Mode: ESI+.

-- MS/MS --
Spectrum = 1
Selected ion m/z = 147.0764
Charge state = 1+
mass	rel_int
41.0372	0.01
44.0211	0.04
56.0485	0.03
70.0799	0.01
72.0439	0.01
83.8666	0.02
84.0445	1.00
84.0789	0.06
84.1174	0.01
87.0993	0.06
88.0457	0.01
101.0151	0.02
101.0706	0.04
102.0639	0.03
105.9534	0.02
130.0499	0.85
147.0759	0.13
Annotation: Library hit: Glutamine; C5H10N2O3; [M+H]+; N=C(O)CCC(N)C(=O)O. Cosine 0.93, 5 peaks. It comes off at 37 s.
Peaks: 56.0485 = C3H6N+ loss of C2H5NO3; 84.0445 = C4H6NO+ loss of CH5NO2; 101.0706 = C4H9N2O+ loss of CH2O2; 130.0499 = C5H8NO3+ loss of NH3; 147.0759 = C5H11N2O3+ (precursor)

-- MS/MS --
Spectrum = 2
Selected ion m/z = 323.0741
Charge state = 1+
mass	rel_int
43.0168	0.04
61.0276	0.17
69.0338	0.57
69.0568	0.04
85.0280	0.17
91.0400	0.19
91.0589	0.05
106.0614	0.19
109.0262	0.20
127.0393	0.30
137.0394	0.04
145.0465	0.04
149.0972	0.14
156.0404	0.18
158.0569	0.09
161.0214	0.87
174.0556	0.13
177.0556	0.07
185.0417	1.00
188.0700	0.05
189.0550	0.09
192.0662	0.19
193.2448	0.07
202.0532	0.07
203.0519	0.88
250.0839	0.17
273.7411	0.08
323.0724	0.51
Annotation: C13H16NaO8+; most likely C13H16O8 as [M+Na]+. No structure assigned. (p = 0.92). It comes off at 57 s.
Peaks: 43.0168 = C2H3O+; 61.0276 = C2H5O2+; 69.0338 = C4H5O+; 85.0280 = C4H5O2+; 109.0262 = C4H6NaO2+; 127.0393 = C6H7O3+ loss of C7H9NaO5; 156.0404 = C7H8O4+•; 161.0214 = C7H6NaO3+ loss of C6H10O5; 185.0417 = C6H10NaO5+ loss of C7H6O3; 189.0550 = C11H9O3+ loss of C2H7NaO5; 203.0519 = C6H12NaO6+ loss of C7H4O2; 323.0724 = C13H16NaO8+ (precursor)
Chance of each structure for C13H16O8 [M+Na]+: Benzoic acid + 1O, O-Hex, O=C(O)c1ccccc1OC1OC(CO)C(O)C(O)C1O: 12%; glucosyl salicylate, O=C(OC1OC(CO)C(O)C(O)C1O)c1ccccc1O: 6%; other: 82%

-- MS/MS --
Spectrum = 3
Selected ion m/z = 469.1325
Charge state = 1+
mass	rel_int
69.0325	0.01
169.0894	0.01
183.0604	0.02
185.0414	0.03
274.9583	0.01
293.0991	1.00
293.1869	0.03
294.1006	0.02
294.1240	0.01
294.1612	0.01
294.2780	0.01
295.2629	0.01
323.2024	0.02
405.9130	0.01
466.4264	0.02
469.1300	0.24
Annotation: C19H26NaO12+; most likely C19H26O12 as [M+Na]+. No structure assigned. This ion alone may not settle the call. (p = 0.93). It comes off at 52 s.
Peaks: 293.0991 = C13H18NaO6+ loss of C6H8O6; 469.1300 = C19H26NaO12+ (precursor)

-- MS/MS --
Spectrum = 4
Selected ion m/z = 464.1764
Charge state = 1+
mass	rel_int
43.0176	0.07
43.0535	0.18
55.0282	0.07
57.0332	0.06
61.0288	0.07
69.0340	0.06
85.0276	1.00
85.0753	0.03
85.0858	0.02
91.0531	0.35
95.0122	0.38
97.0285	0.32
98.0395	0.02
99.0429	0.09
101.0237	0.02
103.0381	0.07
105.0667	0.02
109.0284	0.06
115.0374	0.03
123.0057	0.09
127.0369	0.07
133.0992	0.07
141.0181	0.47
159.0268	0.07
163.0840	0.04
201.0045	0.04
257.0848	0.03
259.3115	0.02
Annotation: C19H30NO12+; most likely C19H26O12 as [M+NH4]+. No structure assigned. Class: Organooxygen compounds. (p = 0.97). It comes off at 54 s.
Peaks: 43.0176 = C2H3O+; 43.0535 = C3H7+; 57.0332 = C3H5O+; 61.0288 = C2H5O2+; 69.0340 = C4H5O+; 85.0276 = C4H5O2+; 91.0531 = C7H7+; 95.0122 = C5H3O2+; 97.0285 = C5H5O2+; 99.0429 = C5H7O2+; 103.0381 = C4H7O3+; 109.0284 = C6H5O2+; 141.0181 = C6H5O4+

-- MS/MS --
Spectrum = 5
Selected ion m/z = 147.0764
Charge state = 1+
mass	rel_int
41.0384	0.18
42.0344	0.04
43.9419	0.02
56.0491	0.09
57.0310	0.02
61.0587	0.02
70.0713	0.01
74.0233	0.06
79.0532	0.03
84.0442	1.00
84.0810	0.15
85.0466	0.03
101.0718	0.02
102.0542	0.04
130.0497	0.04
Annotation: Best structure, with high confidence: Glutamine, NC(=O)CCC(N)C(=O)O (C5H10N2O3, [M+H]+). (p = 0.92). It comes off at 38 s.
Peaks: 41.0384 = C3H5+ loss of C2H6N2O3; 56.0491 = C3H6N+ loss of C2H5NO3; 74.0233 = C2H4NO2+ loss of C3H7NO; 84.0442 = C4H6NO+ loss of CH5NO2; 102.0542 = C4H8NO2+ loss of CH3NO; 130.0497 = C5H8NO3+ loss of NH3
Chance of each structure for C5H10N2O3 [M+H]+: Glutamine, NC(=O)CCC(N)C(=O)O: 92%; other: 8%

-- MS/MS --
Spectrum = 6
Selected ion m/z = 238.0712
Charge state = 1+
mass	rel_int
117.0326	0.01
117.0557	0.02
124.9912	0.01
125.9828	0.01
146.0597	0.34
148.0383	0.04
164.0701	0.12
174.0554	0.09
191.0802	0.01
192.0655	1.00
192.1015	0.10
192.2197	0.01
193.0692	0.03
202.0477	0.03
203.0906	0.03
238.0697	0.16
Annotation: C11H12NO5+; most likely C11H11NO5 as [M+H]+. No structure assigned. (p = 0.96). It comes off at 41 s.
Peaks: 146.0597 = C9H8NO+ loss of C2H4O4; 148.0383 = C8H6NO2+ loss of C3H6O3; 164.0701 = C9H10NO2+ loss of C2H2O3; 174.0554 = C10H8NO2+ loss of CH2O2 + H2O; 192.0655 = C10H10NO3+ loss of CH2O2; 238.0697 = C11H12NO5+ (precursor)

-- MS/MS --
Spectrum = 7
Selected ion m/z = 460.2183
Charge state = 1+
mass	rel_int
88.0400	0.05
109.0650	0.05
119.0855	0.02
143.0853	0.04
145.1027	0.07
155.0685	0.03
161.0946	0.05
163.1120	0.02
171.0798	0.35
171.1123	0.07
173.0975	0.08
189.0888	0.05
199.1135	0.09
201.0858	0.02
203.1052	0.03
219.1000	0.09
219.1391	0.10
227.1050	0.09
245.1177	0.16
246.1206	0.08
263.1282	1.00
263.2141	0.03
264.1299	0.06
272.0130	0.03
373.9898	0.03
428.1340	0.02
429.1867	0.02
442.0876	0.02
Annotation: C21H34NO10+; most likely C21H30O10 as [M+NH4]+. No structure assigned. (p = 0.96). It comes off at 55 s.
Peaks: 109.0650 = C7H9O+; 171.0798 = C12H11O+; 219.1000 = C13H15O3+; 219.1391 = C14H19O2+; 227.1050 = C15H15O2+; 245.1177 = C15H17O3+; 263.1282 = C15H19O4+ loss of C6H15NO6

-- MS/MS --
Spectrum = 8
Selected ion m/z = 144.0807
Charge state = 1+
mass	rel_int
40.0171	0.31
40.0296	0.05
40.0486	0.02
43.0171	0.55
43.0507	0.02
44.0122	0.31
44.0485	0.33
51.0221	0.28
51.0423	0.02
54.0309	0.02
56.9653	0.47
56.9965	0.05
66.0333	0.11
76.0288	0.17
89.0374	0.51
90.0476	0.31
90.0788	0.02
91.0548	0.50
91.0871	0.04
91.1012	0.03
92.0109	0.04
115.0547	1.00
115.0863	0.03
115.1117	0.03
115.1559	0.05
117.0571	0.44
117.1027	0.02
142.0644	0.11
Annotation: The ion is C10H10N+. Possibly formed in the source. (p = 1.00). It comes off at 43 s.
Peaks: 40.0171 = C2H2N+ loss of C8H8; 44.0485 = C2H6N+ loss of C8H4; 51.0221 = C4H3+ loss of C6H7N; 66.0333 = C4H4N+ loss of C6H6; 89.0374 = C7H5+ loss of C3H5N; 91.0548 = C7H7+ loss of C3H3N; 115.0547 = C9H7+ loss of CH3N; 117.0571 = C8H7N+•

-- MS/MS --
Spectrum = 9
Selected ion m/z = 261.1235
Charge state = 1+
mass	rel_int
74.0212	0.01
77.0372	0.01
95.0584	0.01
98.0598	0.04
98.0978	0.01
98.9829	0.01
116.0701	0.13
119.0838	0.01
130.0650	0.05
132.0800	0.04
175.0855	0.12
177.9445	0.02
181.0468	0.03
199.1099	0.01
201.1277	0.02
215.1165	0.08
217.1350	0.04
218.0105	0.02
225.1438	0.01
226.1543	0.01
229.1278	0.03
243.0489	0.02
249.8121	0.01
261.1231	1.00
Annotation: C14H17N2O3+; most likely C14H16N2O3 as [M+H]+. No structure assigned. (p = 0.98). It comes off at 56 s.
Peaks: 98.0598 = C5H8NO+ loss of C9H9NO2; 116.0701 = C5H10NO2+ loss of C9H7NO; 130.0650 = C9H8N+ loss of C5H9NO3; 132.0800 = C9H10N+ loss of C5H7NO3; 175.0855 = C10H11N2O+ loss of C4H6O2; 215.1165 = C13H15N2O+ loss of CH2O2; 261.1231 = C14H17N2O3+ (precursor)

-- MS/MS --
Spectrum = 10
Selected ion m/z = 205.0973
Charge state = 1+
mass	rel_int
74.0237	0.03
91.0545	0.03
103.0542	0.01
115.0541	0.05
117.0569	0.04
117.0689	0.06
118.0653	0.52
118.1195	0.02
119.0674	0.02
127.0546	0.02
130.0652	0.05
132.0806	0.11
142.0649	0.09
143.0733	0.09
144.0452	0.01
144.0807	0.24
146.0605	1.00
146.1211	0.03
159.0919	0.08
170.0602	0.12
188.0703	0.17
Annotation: [M+H]+ of Tryptophan (C11H12N2O2); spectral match. NC(Cc1c[nH]c2ccccc12)C(=O)O. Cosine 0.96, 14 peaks. It comes off at 42 s.
Peaks: 74.0237 = C2H4NO2+ loss of C9H9N; 91.0545 = C7H7+ loss of C4H6N2O2; 115.0541 = C9H7+ loss of C2H6N2O2; 117.0689 = C9H9+ loss of C2H4N2O2; 118.0653 = C8H8N+ loss of C3H5NO2; 130.0652 = C9H8N+ indolylmethyl (quinolinium); 132.0806 = C9H10N+ loss of C2H3NO2; 142.0649 = C10H8N+ loss of CH5NO2; 144.0452 = C9H6NO+ loss of C2H7NO; 144.0807 = C10H10N+ loss of CH3NO2; 146.0605 = C9H8NO+ loss of C2H5NO; 159.0919 = C10H11N2+ tryptophan immonium; 170.0602 = C11H8NO+ loss of H2O + NH3; 188.0703 = C11H10NO2+ loss of NH3

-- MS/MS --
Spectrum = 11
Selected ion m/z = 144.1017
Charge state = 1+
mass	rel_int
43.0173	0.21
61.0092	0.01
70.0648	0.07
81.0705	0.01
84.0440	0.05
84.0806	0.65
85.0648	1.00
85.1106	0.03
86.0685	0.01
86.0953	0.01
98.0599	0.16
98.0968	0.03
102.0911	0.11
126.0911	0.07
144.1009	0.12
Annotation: The ion is C7H14NO2+. (p = 1.00). It comes off at 36 s.
Peaks: 43.0173 = C2H3O+ loss of C5H11NO; 70.0648 = C4H8N+ loss of C3H6O2; 84.0440 = C4H6NO+ loss of C3H8O; 84.0806 = C5H10N+ loss of C2H4O2; 85.0648 = C5H9O+ loss of C2H5NO; 98.0599 = C5H8NO+ loss of C2H6O; 102.0911 = C5H12NO+ loss of C2H2O; 126.0911 = C7H12NO+ loss of H2O; 144.1009 = C7H14NO2+ (precursor)

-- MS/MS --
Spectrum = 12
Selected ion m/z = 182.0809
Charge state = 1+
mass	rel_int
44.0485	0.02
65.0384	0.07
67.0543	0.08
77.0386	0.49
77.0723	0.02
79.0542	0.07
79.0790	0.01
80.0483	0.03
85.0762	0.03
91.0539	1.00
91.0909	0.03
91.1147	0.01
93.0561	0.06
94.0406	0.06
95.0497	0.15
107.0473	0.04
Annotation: The ion is C9H12NO3+. (p = 1.00). It comes off at 33 s.
Peaks: 65.0384 = C5H5+ loss of C4H7NO3; 67.0543 = C5H7+ loss of C4H5NO3; 77.0386 = C6H5+ loss of C3H7NO3; 79.0542 = C6H7+ loss of C3H5NO3; 91.0539 = C7H7+ loss of C2H5NO3; 95.0497 = C6H7O+ loss of C3H5NO2

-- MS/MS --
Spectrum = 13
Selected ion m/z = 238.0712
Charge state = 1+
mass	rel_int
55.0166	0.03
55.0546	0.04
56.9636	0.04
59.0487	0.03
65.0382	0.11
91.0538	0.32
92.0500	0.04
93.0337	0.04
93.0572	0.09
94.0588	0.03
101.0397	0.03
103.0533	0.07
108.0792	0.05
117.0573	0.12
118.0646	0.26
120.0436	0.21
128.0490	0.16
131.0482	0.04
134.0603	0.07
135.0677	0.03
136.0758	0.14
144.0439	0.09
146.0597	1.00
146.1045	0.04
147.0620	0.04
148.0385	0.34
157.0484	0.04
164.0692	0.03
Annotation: C11H12NO5+; most likely C11H11NO5 as [M+H]+. No structure assigned. (p = 0.94). It comes off at 41 s.
Peaks: 65.0382 = C5H5+ loss of C6H7NO5; 91.0538 = C7H7+ loss of C4H5NO5; 93.0337 = C6H5O+ loss of C5H7NO4; 103.0533 = C8H7+ loss of C3H5NO5; 117.0573 = C8H7N+•; 118.0646 = C8H8N+ loss of C3H4O5; 120.0436 = C7H6NO+ loss of C4H6O4; 128.0490 = C9H6N+ loss of C2H6O5; 134.0603 = C8H8NO+ loss of C3H4O4; 136.0758 = C8H10NO+ loss of C3H2O4; 144.0439 = C9H6NO+ loss of C2H6O4; 146.0597 = C9H8NO+ loss of C2H4O4; 148.0385 = C8H6NO2+ loss of C3H6O3

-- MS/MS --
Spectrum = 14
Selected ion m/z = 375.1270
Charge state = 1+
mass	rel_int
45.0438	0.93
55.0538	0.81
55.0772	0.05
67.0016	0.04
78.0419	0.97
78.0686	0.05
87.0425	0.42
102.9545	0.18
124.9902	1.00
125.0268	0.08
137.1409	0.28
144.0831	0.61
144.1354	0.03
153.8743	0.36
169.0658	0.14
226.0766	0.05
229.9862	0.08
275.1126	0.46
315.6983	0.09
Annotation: No confident match or formula. It comes off at 43 s.

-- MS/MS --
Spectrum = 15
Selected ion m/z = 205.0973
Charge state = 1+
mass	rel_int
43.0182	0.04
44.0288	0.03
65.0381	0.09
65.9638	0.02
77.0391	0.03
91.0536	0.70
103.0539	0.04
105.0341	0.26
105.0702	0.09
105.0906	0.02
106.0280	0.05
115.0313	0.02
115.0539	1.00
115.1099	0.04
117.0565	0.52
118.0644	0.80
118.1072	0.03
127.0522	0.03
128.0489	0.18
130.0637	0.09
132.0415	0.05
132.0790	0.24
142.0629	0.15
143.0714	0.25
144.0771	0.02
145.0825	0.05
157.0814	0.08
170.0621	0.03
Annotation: C11H13N2O2+; most likely C11H12N2O2 as [M+H]+. No structure assigned. (p = 0.95). It comes off at 44 s.
Peaks: 43.0182 = C2H3O+ loss of C9H10N2O; 65.0381 = C5H5+ loss of C6H8N2O2; 91.0536 = C7H7+ loss of C4H6N2O2; 103.0539 = C8H7+ loss of C3H6N2O2; 105.0341 = C7H5O+ loss of C4H8N2O; 105.0702 = C8H9+ loss of C3H4N2O2; 106.0280 = C6H4NO+ loss of C5H9NO; 115.0539 = C9H7+ loss of C2H6N2O2; 117.0565 = C8H7N+•; 118.0644 = C8H8N+ loss of C3H5NO2; 128.0489 = C9H6N+ loss of C2H7NO2
Chance of each structure for C11H12N2O2 [M+H]+: Tryptophan, NC(Cc1c[nH]c2ccccc12)C(=O)O: 30%; other: 70%

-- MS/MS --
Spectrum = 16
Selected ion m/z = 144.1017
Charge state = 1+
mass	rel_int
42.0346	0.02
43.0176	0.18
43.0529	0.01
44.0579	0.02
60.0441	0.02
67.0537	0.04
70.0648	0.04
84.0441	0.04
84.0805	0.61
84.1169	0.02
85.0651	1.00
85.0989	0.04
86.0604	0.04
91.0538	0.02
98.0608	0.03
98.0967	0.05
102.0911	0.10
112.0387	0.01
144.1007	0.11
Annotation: The ion is C7H14NO2+. (p = 1.00). It comes off at 39 s.
Peaks: 43.0176 = C2H3O+ loss of C5H11NO; 70.0648 = C4H8N+ loss of C3H6O2; 84.0805 = C5H10N+ loss of C2H4O2; 85.0651 = C5H9O+ loss of C2H5NO; 98.0967 = C6H12N+ loss of CH2O2; 102.0911 = C5H12NO+ loss of C2H2O; 144.1007 = C7H14NO2+ (precursor)

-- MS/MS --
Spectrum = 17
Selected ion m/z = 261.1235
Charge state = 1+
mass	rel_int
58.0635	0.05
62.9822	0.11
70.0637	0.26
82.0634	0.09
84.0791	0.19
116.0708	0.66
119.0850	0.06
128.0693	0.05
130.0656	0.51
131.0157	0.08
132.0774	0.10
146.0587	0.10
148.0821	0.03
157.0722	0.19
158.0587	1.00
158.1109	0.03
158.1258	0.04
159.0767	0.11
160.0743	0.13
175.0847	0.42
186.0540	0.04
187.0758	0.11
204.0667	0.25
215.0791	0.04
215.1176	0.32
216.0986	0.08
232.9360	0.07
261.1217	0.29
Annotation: C14H17N2O3+; most likely C14H16N2O3 as [M+H]+. No structure assigned. Class: Carboxylic acids and derivatives. (p = 0.86). It comes off at 56 s.
Peaks: 116.0708 = C5H10NO2+ loss of C9H7NO; 119.0850 = C9H11+ loss of C5H6N2O3; 128.0693 = C6H10NO2+ loss of C8H7NO; 130.0656 = C9H8N+ loss of C5H9NO3; 146.0587 = C9H8NO+ loss of C5H9NO2; 158.0587 = C10H8NO+ loss of C4H9NO2; 159.0767 = C6H11N2O3+ loss of C8H6; 160.0743 = C10H10NO+ loss of C4H7NO2; 186.0540 = C11H8NO2+ loss of C3H9NO; 187.0758 = C12H11O2+ loss of C2H6N2O; 215.1176 = C13H15N2O+ loss of CH2O2; 261.1217 = C14H17N2O3+ (precursor)
Chance of each structure for C14H16N2O3 [M+H]+: CC1(C)NC(C(=O)O)CC12C(O)=Nc1ccccc12 (in silico): 13%; CCC1NC(C(=O)O)CC12C(=O)Nc1ccccc12 (in silico): 5%; other: 82%

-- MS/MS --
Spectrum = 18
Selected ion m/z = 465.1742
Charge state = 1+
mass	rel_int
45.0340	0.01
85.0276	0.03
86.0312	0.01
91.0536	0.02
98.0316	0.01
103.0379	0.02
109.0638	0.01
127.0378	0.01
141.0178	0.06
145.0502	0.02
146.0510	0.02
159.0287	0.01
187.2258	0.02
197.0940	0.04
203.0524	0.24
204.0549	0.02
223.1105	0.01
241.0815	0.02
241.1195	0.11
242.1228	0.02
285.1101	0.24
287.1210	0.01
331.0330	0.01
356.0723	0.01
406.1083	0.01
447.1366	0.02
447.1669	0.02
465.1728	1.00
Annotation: C21H30NaO10+; most likely C21H30O10 as [M+Na]+. No structure assigned. (p = 0.92). It comes off at 53 s.
Peaks: 85.0276 = C4H5O2+; 91.0536 = C7H7+; 103.0379 = C4H7O3+; 109.0638 = C7H9O+; 127.0378 = C6H7O3+; 141.0178 = C6H5O4+; 145.0502 = C6H9O4+; 159.0287 = C6H7O5+; 197.0940 = C12H14NaO+; 203.0524 = C6H12NaO6+; 241.0815 = C13H14NaO3+; 241.1195 = C14H18NaO2+; 285.1101 = C15H18NaO4+ loss of C6H12O6; 465.1728 = C21H30NaO10+ (precursor)

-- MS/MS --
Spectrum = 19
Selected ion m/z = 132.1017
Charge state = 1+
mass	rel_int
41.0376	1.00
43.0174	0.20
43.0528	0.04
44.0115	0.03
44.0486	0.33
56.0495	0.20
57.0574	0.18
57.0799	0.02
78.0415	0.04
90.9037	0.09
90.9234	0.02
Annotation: C6H14NO2+; most likely C6H13NO2 as [M+H]+. No structure assigned. (p = 0.96). It comes off at 35 s.
Peaks: 41.0376 = C3H5+ loss of C3H9NO2; 43.0174 = C2H3O+ loss of C4H11NO; 44.0486 = C2H6N+ loss of C4H8O2; 56.0495 = C3H6N+ loss of C3H8O2
Chance of each structure for C6H13NO2 [M+H]+: Leucine, CC(C)CC(N)C(=O)O: 39%; Isoleucine, CCC(C)C(N)C(=O)O: 20%; other: 41%

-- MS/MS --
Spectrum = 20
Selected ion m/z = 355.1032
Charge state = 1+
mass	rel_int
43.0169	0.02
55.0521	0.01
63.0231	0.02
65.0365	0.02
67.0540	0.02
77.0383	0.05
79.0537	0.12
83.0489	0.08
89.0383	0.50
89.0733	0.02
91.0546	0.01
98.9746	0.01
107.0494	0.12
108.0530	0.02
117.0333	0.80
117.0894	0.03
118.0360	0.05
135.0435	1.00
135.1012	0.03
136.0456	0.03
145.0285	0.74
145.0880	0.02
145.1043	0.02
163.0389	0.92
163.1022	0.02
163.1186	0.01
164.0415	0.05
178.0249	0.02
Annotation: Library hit: Chlorogenic Acid; C16H18O9; [M+H]+; C1(OC(=O)C=Cc2ccc(O)c(O)c2)CC(O)(C(=O)O)CC(O)C1O. Alternative with the same formula: Cryptochlorogenic acid (O=C(C=Cc1ccc(O)c(O)c1)OC1C(O)CC(O)(C(=O)O)CC1O). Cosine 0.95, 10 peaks. It comes off at 67 s.
Peaks: 63.0231 = C5H3+; 67.0540 = C5H7+; 77.0383 = C6H5+; 79.0537 = C6H7+; 83.0489 = C5H7O+; 89.0383 = C7H5+; 91.0546 = C7H7+; 107.0494 = C7H7O+; 117.0333 = C8H5O+; 135.0435 = C8H7O2+; 145.0285 = C9H5O2+; 163.0389 = C9H7O3+ loss of C7H12O6

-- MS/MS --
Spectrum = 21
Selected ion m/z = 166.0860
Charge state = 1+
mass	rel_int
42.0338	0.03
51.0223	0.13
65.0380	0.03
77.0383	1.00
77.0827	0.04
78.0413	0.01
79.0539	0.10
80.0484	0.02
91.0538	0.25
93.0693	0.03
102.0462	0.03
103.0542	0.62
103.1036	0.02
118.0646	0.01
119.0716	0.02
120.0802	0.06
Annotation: The ion is C9H12NO2+. (p = 0.92). It comes off at 36 s.
Peaks: 51.0223 = C4H3+ loss of C5H9NO2; 77.0383 = C6H5+ loss of C3H7NO2; 79.0539 = C6H7+ loss of C3H5NO2; 91.0538 = C7H7+ loss of C2H5NO2; 103.0542 = C8H7+ loss of CH5NO2; 120.0802 = C8H10N+ loss of CH2O2

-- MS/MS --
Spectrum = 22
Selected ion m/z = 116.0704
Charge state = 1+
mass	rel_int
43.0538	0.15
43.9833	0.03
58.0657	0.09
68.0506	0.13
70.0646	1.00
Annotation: Best structure, with high confidence: Proline, O=C(O)C1CCCN1 (C5H9NO2, [M+H]+). (p = 0.92). It comes off at 51 s.
Peaks: 43.0538 = C3H7+ loss of C2H3NO2; 58.0657 = C3H8N+ loss of C2H2O2; 70.0646 = C4H8N+ pyrrolinium (proline/pyrrolidine immonium)
Chance of each structure for C5H9NO2 [M+H]+: Proline, O=C(O)C1CCCN1: 92%; other: 8%

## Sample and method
Organism or sample type: Thapsia garganica
Preparation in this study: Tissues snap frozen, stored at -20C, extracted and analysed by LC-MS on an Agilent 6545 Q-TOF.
Dataset: Thapsia Chemical Defense
MassIVE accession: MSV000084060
